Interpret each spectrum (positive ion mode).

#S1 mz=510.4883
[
79.053 ... 3
82.064 ... 5 [C5H8N+]
224.237 ... 7 [C15H30N+]
236.238 ... 100 [C16H30N+]
237.241 ... 8
238.246 ... 2
252.269 ... 4 [C17H34N+]
254.248 ... 4
256.263 ... 4
264.270 ... 88
265.272 ... 16
282.280 ... 16
283.283 ... 2
462.464 ... 4
463.480 ... 2
474.463 ... 5
492.477 ... 27 [C32H62NO2+]
493.485 ... 8
]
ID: [M+H]+ of Cer 32:1;O2, C32H63NO3 (rule-based lipid annotation). RT 9.3 min.

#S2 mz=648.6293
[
95.085 ... 7 [C7H11+]
121.100 ... 3
183.099 ... 2
252.266 ... 14
253.274 ... 3
254.961 ... 3
264.177 ... 2
264.269 ... 100 [C18H34N+]
265.274 ... 28
266.279 ... 2
277.212 ... 4
282.278 ... 22
283.274 ... 2
284.295 ... 4
351.175 ... 2
379.150 ... 2
422.244 ... 2
600.610 ... 3
612.613 ... 4
613.612 ... 3
630.620 ... 28 [C42H80NO2+]
631.630 ... 10
632.639 ... 6
645.514 ... 2
646.489 ... 3
]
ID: ceramide; Cer 18:1;O2/24:1; C42H81NO3; [M+H]+. Double-bond positions are not determined. RT 9.8 min.

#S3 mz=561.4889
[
81.071 ... 51 [C6H9+]
83.048 ... 13 [C5H7O+]
83.086 ... 39 [C6H11+]
93.070 ... 24 [C7H9+]
95.084 ... 59
97.100 ... 29 [C7H13+]
109.101 ... 50 [C8H13+]
111.080 ... 16 [C7H11O+]
111.116 ... 29 [C8H15+]
121.101 ... 16 [C9H13+]
123.116 ... 26 [C9H15+]
125.134 ... 20
135.117 ... 23 [C10H15+]
139.114 ... 18
147.117 ... 14 [C11H15+]
149.135 ... 18
153.127 ... 14 [C10H17O+]
163.150 ... 15
171.138 ... 15 [C10H19O2+]
177.166 ... 20
181.160 ... 14
245.228 ... 18
247.242 ... 30 [C18H31+]
263.238 ... 31 [C18H31O+]
265.252 ... 100 [C18H33O+]
279.232 ... 37 [C18H31O2+]
283.264 ... 21
529.496 ... 29
]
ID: Composition C36H65O4+; not identified further. RT 9.9 min.

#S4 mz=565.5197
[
81.070 ... 11 [C6H9+]
83.085 ... 9 [C6H11+]
85.101 ... 9 [C6H13+]
95.084 ... 9
97.100 ... 12 [C7H13+]
109.101 ... 13 [C8H13+]
111.079 ... 9 [C7H11O+]
111.118 ... 11 [C8H15+]
121.102 ... 7 [C9H13+]
123.119 ... 7
135.117 ... 12 [C10H15+]
137.132 ... 8 [C10H17+]
139.112 ... 10 [C9H15O+]
149.132 ... 9 [C11H17+]
153.130 ... 9
171.141 ... 6
181.161 ... 7
195.175 ... 6 [C13H23O+]
213.185 ... 8 [C13H25O2+]
247.242 ... 25 [C18H31+]
248.249 ... 8
265.253 ... 100 [C18H33O+]
266.257 ... 17
279.235 ... 9
283.262 ... 21 [C18H35O2+]
284.266 ... 7
529.500 ... 13
547.508 ... 8 [C36H67O3+]
]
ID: Composition C36H69O4+; not identified further. Class: Fatty Acyls. RT 9.8 min.

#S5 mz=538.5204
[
82.065 ... 3
95.085 ... 2
247.241 ... 2
252.270 ... 8
264.269 ... 100 [C18H34N+]
265.271 ... 21
282.280 ... 13
283.283 ... 3
490.503 ... 3
502.501 ... 5
520.510 ... 22 [C34H66NO2+]
521.513 ... 8
]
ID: Head-group and chain ions give ceramide: Cer 18:1;O2/16:0, C34H67NO3, [M+H]+. RT 9.8 min.

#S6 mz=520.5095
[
79.052 ... 2
82.065 ... 4 [C5H8N+]
236.234 ... 5
252.268 ... 8 [C17H34N+]
256.263 ... 2
264.269 ... 100 [C18H34N+]
265.274 ... 17
282.281 ... 11
503.506 ... 3
520.507 ... 14 [C34H66NO2+ (precursor)]
]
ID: Composition C34H66NO2+; not identified further. RT 9.9 min.

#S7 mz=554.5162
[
81.067 ... 4
95.086 ... 7 [C7H11+]
97.101 ... 5 [C7H13+]
117.958 ... 7
122.110 ... 5
123.042 ... 7
147.121 ... 4
159.124 ... 4
211.204 ... 4
247.242 ... 5 [C18H31+]
252.270 ... 14
253.271 ... 4
264.269 ... 100 [C18H34N+]
265.273 ... 22
272.263 ... 4
282.280 ... 25 [C18H36NO+]
283.283 ... 6
296.291 ... 4
318.796 ... 3
359.957 ... 4
506.498 ... 5
518.495 ... 26
519.499 ... 7
536.515 ... 5
537.510 ... 6
551.318 ... 4
551.344 ... 3
551.638 ... 5
]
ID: C34H68NO4+; most likely C34H67NO4 as [M+H]+. No structure assigned. RT 9.5 min.

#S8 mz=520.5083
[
81.069 ... 3
82.066 ... 6
121.102 ... 2
223.065 ... 2
252.270 ... 12
264.269 ... 100 [C18H34N+]
265.275 ... 22
282.278 ... 10
490.498 ... 2
502.493 ... 2
520.507 ... 11 [C34H66NO2+ (precursor)]
]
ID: Composition C34H66NO2+; not identified further. RT 9.9 min.

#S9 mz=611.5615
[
81.069 ... 14 [C6H9+]
83.086 ... 5 [C6H11+]
93.068 ... 6
95.086 ... 11 [C7H11+]
97.100 ... 8
107.085 ... 8 [C8H11+]
109.102 ... 8
121.102 ... 12 [C9H13+]
123.118 ... 12 [C9H15+]
125.098 ... 9
135.116 ... 9 [C10H15+]
137.134 ... 11
139.109 ... 8
141.163 ... 7 [C10H21+]
149.132 ... 13 [C11H17+]
153.129 ... 8
163.149 ... 8
167.144 ... 9 [C11H19O+]
185.156 ... 11
247.242 ... 25 [C18H31+]
248.245 ... 6
265.252 ... 66 [C18H33O+]
266.257 ... 11
283.266 ... 51
284.263 ... 10
311.295 ... 100 [C20H39O2+]
312.301 ... 26
609.363 ... 87
]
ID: Composition C38H75O5+; not identified further. Another ion of the same compound would help confirm this. RT 9.5 min.

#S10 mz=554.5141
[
79.056 ... 2
81.070 ... 4
82.066 ... 5 [C5H8N+]
95.086 ... 4
96.081 ... 4 [C6H10N+]
97.103 ... 3
99.117 ... 3
107.085 ... 3
111.115 ... 2
117.962 ... 4
120.080 ... 2
121.100 ... 3
247.247 ... 4
252.271 ... 19
253.272 ... 4
264.269 ... 100 [C18H34N+]
265.272 ... 23
272.259 ... 6 [C16H34NO2+]
282.281 ... 13
283.277 ... 2
489.813 ... 2
506.494 ... 5 [C33H64NO2+]
518.491 ... 21
519.499 ... 5
528.979 ... 2
536.506 ... 17
537.512 ... 2
538.520 ... 10
]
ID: C34H68NO4+; most likely C34H67NO4 as [M+H]+. No structure assigned. RT 9.5 min.

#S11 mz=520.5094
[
82.065 ... 3
83.085 ... 3
252.267 ... 11
256.260 ... 3
264.269 ... 100 [C18H34N+]
265.272 ... 18
282.280 ... 14
490.499 ... 3
502.498 ... 2
520.510 ... 11 [C34H66NO2+ (precursor)]
]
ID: Composition C34H66NO2+; not identified further. Class: Sphingolipids. RT 9.9 min.

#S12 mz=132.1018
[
78.999 ... 7
84.994 ... 6
86.096 ... 100 [C5H12N+]
92.951 ... 7
97.012 ... 7
101.009 ... 7
106.017 ... 17
110.015 ... 6
115.962 ... 16
116.969 ... 5
117.962 ... 6
121.956 ... 7
124.965 ... 13
132.104 ... 5
]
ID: C6H14NO2+; most likely C6H13NO2 as [M+H]+. No structure assigned. RT 8.9 min.
Ranked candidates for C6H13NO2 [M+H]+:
  0.50 Leucine, CC(C)CC(N)C(=O)O
  0.07 Isoleucine, CCC(C)C(N)C(=O)O
  0.43 something else

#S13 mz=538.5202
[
82.066 ... 3
252.269 ... 8 [C17H34N+]
264.269 ... 100 [C18H34N+]
265.272 ... 19
282.280 ... 14
283.283 ... 2
490.497 ... 2
502.500 ... 5 [C34H64NO+]
520.511 ... 22
521.512 ... 7
]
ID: Level 3: Cer 18:1;O2/16:0 | C34H67NO3 | [M+H]+. RT 9.9 min.

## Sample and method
Species: Homo sapiens
MS platform: maXis
Material: stool
Recent antibiotic use: <1 week
Extract: ethanol extraction
Study: CMI - UVA Fecal Metabolomics 10.11.2018
